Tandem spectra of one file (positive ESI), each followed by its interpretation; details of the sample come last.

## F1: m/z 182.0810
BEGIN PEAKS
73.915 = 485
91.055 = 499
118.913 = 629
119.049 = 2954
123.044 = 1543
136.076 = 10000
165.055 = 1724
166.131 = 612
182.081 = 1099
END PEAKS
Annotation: C9H11NO3, seen as [M+H]+. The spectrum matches Tyrosine, NC(Cc1ccc(O)cc1)C(=O)O (MSI level 2). (Carboxylic acids and derivatives). RT 199 s.
Fragment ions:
  182.081 C9H12NO3+ (precursor)
  165.055 C9H9O3+
  136.076 C8H10NO+
  123.044 C7H7O2+
  119.049 C8H7O+
  91.055 C7H7+

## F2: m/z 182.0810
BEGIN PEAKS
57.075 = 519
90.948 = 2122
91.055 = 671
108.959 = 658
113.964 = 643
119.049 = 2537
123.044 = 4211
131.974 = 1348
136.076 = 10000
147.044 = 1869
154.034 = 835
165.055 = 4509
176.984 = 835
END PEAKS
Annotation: C9H11NO3, seen as [M+H]+. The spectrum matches Tyrosine, NC(Cc1ccc(O)cc1)C(=O)O (MSI level 2). Isomers are not excluded. Belongs to Organic acids and derivatives > Carboxylic acids and derivatives. RT 174 s.
Fragment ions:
  165.055 C9H9O3+
  147.044 C9H7O2+
  136.076 C8H10NO+
  123.044 C7H7O2+
  119.049 C8H7O+
  91.055 C7H7+

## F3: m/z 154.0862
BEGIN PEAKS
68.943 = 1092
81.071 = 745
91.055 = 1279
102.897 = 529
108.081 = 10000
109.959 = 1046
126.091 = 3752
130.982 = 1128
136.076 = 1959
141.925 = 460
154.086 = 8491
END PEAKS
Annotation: Composition C8H12NO2+; not identified further. Estimated probability 1.00. RT 167 s.
Fragment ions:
  154.086 C8H12NO2+ (precursor)
  136.076 C8H10NO+
  126.091 C7H12NO+
  108.081 C7H10N+
  91.055 C7H7+
  81.071 C6H9+

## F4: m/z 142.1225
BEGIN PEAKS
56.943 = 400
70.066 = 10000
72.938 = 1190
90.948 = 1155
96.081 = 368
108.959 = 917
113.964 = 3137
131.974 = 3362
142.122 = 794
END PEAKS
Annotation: Composition C8H16NO+; not identified further. Estimated probability 0.99. RT 185 s.
Fragment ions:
  142.122 C8H16NO+ (precursor)
  70.066 C4H8N+

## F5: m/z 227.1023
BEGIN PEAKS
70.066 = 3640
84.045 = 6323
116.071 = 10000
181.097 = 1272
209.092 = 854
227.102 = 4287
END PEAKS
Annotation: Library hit: PyroGlu-Pro; C10H14N2O4; [M+H]+; O=C1CCC(C(=O)N2CCCC2C(=O)O)N1. (Organic acids and derivatives / Carboxylic acids and derivatives). RT 135 s.
Fragment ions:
  227.102 C10H15N2O4+ (precursor)
  209.092 C10H13N2O3+
  181.097 C9H13N2O2+
  116.071 C5H10NO2+
  84.045 C4H6NO+ from *C1CCC(=O)N1
  70.066 C4H8N+ pyrrolinium (proline/pyrrolidine immonium)

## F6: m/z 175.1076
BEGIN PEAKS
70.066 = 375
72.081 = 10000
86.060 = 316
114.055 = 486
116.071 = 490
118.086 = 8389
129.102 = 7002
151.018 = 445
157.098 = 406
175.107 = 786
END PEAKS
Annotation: Neutral formula C7H14N2O3 ([M+H]+); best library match Gly-Val, SMILES CC(C)C(NC(=O)CN)C(=O)O. Alternative with the same formula: CC(CC(N)=O)NC(C)C(=O)O. Class: Organic acids and derivatives / Carboxylic acids and derivatives. RT 160 s.
Fragment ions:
  175.107 C7H15N2O3+ (precursor)
  157.098 C7H13N2O2+
  129.102 C6H13N2O+
  118.086 C5H12NO2+
  116.071 C5H10NO2+
  72.081 C4H10N+
  70.066 C4H8N+

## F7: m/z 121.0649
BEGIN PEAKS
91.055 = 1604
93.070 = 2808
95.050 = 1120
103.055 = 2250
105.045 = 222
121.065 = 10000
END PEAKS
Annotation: Composition C8H9O+; not identified further. Estimated probability 1.00. RT 172 s.
Fragment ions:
  121.065 C8H9O+ (precursor)
  103.055 C8H7+
  95.050 C6H7O+
  93.070 C7H9+
  91.055 C7H7+

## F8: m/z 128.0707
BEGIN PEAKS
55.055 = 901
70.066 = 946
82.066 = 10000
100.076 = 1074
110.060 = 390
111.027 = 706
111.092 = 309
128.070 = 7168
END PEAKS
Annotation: Composition C6H10NO2+; not identified further. Estimated probability 1.00. RT 155 s.
Ranked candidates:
  O=C(O)C1=NCCCC1 as [M+H]+ (31%)
  Isoguvacine, O=C(O)C1=CCNCC1 as [M+H]+ (7%)
  O=C(O)C1CCC(O)CN1 as [M+H-H2O]+ (4%)
  4-Methylene-proline, C=C1CNC(C(=O)O)C1 as [M+H]+ (4%)
  none of these (54%)
Fragment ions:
  128.070 C6H10NO2+ (precursor)
  100.076 C5H10NO+
  82.066 C5H8N+
  70.066 C4H8N+
  55.055 C4H7+

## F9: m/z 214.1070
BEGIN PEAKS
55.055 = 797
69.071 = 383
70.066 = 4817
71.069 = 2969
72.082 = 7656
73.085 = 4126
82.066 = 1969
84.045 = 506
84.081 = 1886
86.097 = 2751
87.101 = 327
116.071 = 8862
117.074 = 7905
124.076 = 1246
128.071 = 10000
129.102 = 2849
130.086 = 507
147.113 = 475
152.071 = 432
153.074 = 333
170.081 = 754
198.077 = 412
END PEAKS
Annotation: Composition C10H16NO4+; not identified further. Estimated probability 0.94. RT 137 s.
Fragment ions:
  198.077 C9H12NO4+
  170.081 C8H12NO3+
  152.071 C8H10NO2+
  130.086 C6H12NO2+
  128.071 C6H10NO2+
  124.076 C7H10NO+
  116.071 C5H10NO2+
  86.097 C5H12N+
  84.081 C5H10N+
  84.045 C4H6NO+
  82.066 C5H8N+
  72.082 C4H10N+
  70.066 C4H8N+
  55.055 C4H7+

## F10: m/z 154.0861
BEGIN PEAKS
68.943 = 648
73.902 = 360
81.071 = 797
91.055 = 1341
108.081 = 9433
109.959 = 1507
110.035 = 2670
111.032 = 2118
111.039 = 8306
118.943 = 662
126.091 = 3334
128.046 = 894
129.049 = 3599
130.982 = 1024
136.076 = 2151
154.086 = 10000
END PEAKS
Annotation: Composition C8H12NO2+; not identified further. Estimated probability 1.00. RT 154 s.
Fragment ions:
  154.086 C8H12NO2+ (precursor)
  136.076 C8H10NO+
  126.091 C7H12NO+
  111.032 C5H5NO2+•
  108.081 C7H10N+
  91.055 C7H7+
  81.071 C6H9+

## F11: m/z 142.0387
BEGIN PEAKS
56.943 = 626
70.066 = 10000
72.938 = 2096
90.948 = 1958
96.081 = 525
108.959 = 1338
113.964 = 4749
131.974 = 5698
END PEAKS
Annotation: Unknown. RT 181 s.

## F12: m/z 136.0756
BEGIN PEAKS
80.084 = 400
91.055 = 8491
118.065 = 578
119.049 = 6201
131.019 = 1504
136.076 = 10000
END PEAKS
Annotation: Composition C8H10NO+; not identified further. May be an in-source fragment. Estimated probability 1.00. RT 150 s.
Fragment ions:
  136.076 C8H10NO+ (precursor)
  119.049 C8H7O+
  118.065 C8H8N+
  91.055 C7H7+

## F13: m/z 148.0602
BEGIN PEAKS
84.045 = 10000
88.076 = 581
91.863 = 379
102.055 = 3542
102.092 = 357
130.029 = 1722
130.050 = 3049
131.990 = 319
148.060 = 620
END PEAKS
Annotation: [M+H]+ of C5H9NO4: glutamic acid, NC(CCC(=O)O)C(=O)O. Likely class: Carboxylic acids and derivatives. Estimated probability 0.91. RT 170 s.
Ranked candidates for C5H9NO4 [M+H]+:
  glutamic acid, NC(CCC(=O)O)C(=O)O (91%)
  none of these (9%)
Fragment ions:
  148.060 C5H10NO4+ (precursor)
  130.050 C5H8NO3+
  102.055 C4H8NO2+
  84.045 C4H6NO+

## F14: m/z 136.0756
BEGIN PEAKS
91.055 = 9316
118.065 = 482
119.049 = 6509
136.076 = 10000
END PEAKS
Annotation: Composition C8H10NO+; not identified further. May be an in-source fragment. Estimated probability 1.00. RT 161 s.
Fragment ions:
  136.076 C8H10NO+ (precursor)
  119.049 C8H7O+
  118.065 C8H8N+
  91.055 C7H7+

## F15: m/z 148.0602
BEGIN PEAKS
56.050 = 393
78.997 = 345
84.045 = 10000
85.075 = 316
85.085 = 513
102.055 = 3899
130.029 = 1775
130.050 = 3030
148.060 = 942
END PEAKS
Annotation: [M+H]+ of C5H9NO4: glutamic acid, NC(CCC(=O)O)C(=O)O. Likely class: Carboxylic acids and derivatives. Estimated probability 0.92. RT 197 s.
Ranked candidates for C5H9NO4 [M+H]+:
  glutamic acid, NC(CCC(=O)O)C(=O)O (92%)
  none of these (8%)
Fragment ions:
  148.060 C5H10NO4+ (precursor)
  130.050 C5H8NO3+
  102.055 C4H8NO2+
  84.045 C4H6NO+

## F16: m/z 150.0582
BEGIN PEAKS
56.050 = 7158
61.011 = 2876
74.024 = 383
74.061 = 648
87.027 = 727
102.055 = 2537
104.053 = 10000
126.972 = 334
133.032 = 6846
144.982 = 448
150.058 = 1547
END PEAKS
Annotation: Neutral formula C5H11NO2S ([M+H]+); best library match Methionine, SMILES CSCCC(N)C(=O)O. Belongs to Organic acids and derivatives > Carboxylic acids and derivatives. RT 146 s.
Fragment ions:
  150.058 C5H12NO2S+ (precursor)
  133.032 C5H9O2S+
  104.053 C4H10NS+
  102.055 C4H8NO2+
  87.027 C4H7S+
  74.061 C3H8NO+
  74.024 C2H4NO2+
  61.011 C2H5S+
  56.050 C3H6N+

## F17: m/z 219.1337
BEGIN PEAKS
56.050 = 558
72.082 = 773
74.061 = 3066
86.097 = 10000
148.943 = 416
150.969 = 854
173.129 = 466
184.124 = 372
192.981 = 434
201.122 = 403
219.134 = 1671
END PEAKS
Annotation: Likely formula C9H18N2O4 ([M+H]+, ion C9H19N2O4+). Likely class: Carboxylic acids and derivatives. Estimated probability 0.98. RT 157 s.
Ranked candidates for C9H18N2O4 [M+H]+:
  Leu-Ser, CC(C)CC(N)C(=O)NC(CO)C(=O)O (15%)
  isoleucylserine, CCC(C)C(N)C(=O)NC(CO)C(=O)O (7%)
  none of these (78%)
Fragment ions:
  219.134 C9H19N2O4+ (precursor)
  173.129 C8H17N2O2+
  86.097 C5H12N+
  74.061 C3H8NO+
  72.082 C4H10N+
  56.050 C3H6N+

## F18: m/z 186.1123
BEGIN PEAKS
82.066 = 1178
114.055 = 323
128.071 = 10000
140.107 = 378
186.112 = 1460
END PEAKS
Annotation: Likely formula C9H15NO3 ([M+H]+, ion C9H16NO3+). Likely class: Carboxylic acids and derivatives. Estimated probability 0.97. RT 151 s.
Fragment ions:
  186.112 C9H16NO3+ (precursor)
  128.071 C6H10NO2+
  82.066 C5H8N+

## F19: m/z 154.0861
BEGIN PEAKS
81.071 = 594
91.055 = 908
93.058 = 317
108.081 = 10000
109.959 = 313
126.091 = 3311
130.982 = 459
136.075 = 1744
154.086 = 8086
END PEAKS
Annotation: Composition C8H12NO2+; not identified further. Estimated probability 1.00. RT 194 s.
Fragment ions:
  154.086 C8H12NO2+ (precursor)
  136.075 C8H10NO+
  126.091 C7H12NO+
  108.081 C7H10N+
  91.055 C7H7+
  81.071 C6H9+

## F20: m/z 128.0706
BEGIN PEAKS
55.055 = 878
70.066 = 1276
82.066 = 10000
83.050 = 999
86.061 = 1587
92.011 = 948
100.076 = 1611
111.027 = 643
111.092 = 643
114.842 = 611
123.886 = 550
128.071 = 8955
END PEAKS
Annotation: Composition C6H10NO2+; not identified further. May be an in-source fragment. Estimated probability 1.00. RT 205 s.
Fragment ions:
  128.071 C6H10NO2+ (precursor)
  100.076 C5H10NO+
  86.061 C4H8NO+
  83.050 C5H7O+
  82.066 C5H8N+
  70.066 C4H8N+
  55.055 C4H7+

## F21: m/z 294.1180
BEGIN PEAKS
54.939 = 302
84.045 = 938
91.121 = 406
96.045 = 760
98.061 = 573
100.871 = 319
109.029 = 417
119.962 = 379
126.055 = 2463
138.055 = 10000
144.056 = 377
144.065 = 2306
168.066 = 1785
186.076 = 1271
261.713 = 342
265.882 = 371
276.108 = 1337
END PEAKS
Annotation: Putatively N-Acetylmuramic Acid (C11H19NO8, [M+H]+): CC(O)=NC1C(O)OC(CO)C(O)C1OC(C)C(=O)O. (Organic oxygen compounds > Organooxygen compounds). RT 162 s.
Fragment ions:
  276.108 C11H18NO7+
  186.076 C8H12NO4+
  168.066 C8H10NO3+
  144.065 C6H10NO3+
  138.055 C7H8NO2+
  126.055 C6H8NO2+
  109.029 C6H5O2+
  98.061 C5H8NO+
  96.045 C5H6NO+
  84.045 C4H6NO+

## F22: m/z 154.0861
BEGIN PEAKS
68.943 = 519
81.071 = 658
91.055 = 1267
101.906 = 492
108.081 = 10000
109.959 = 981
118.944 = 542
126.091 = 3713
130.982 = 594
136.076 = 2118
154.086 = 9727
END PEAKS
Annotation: Composition C8H12NO2+; not identified further. Estimated probability 1.00. RT 180 s.
Fragment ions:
  154.086 C8H12NO2+ (precursor)
  136.076 C8H10NO+
  126.091 C7H12NO+
  108.081 C7H10N+
  91.055 C7H7+
  81.071 C6H9+

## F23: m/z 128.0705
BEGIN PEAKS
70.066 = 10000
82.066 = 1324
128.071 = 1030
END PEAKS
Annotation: Composition C6H10NO2+; not identified further. Estimated probability 1.00. RT 125 s.
Fragment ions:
  128.071 C6H10NO2+ (precursor)
  82.066 C5H8N+
  70.066 C4H8N+

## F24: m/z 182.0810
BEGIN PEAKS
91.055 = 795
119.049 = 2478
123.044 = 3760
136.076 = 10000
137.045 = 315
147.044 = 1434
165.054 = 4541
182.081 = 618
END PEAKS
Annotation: Level 2: Tyrosine | C9H11NO3 | [M+H]+ | NC(Cc1ccc(O)cc1)C(=O)O. (Carboxylic acids and derivatives). RT 150 s.
Fragment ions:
  182.081 C9H12NO3+ (precursor)
  165.054 C9H9O3+
  147.044 C9H7O2+
  136.076 C8H10NO+
  123.044 C7H7O2+
  119.049 C8H7O+
  91.055 C7H7+

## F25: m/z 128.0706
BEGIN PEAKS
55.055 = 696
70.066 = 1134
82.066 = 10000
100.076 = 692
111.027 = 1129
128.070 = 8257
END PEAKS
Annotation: Composition C6H10NO2+; not identified further. Estimated probability 1.00. RT 144 s.
Ranked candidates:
  O=C(O)C1=NCCCC1 as [M+H]+ (31%)
  Isoguvacine, O=C(O)C1=CCNCC1 as [M+H]+ (7%)
  O=C(O)C1CCC(O)CN1 as [M+H-H2O]+ (4%)
  4-Methylene-proline, C=C1CNC(C(=O)O)C1 as [M+H]+ (4%)
  none of these (54%)
Fragment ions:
  128.070 C6H10NO2+ (precursor)
  100.076 C5H10NO+
  82.066 C5H8N+
  70.066 C4H8N+
  55.055 C4H7+

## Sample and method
Instrument: Q Exactive
This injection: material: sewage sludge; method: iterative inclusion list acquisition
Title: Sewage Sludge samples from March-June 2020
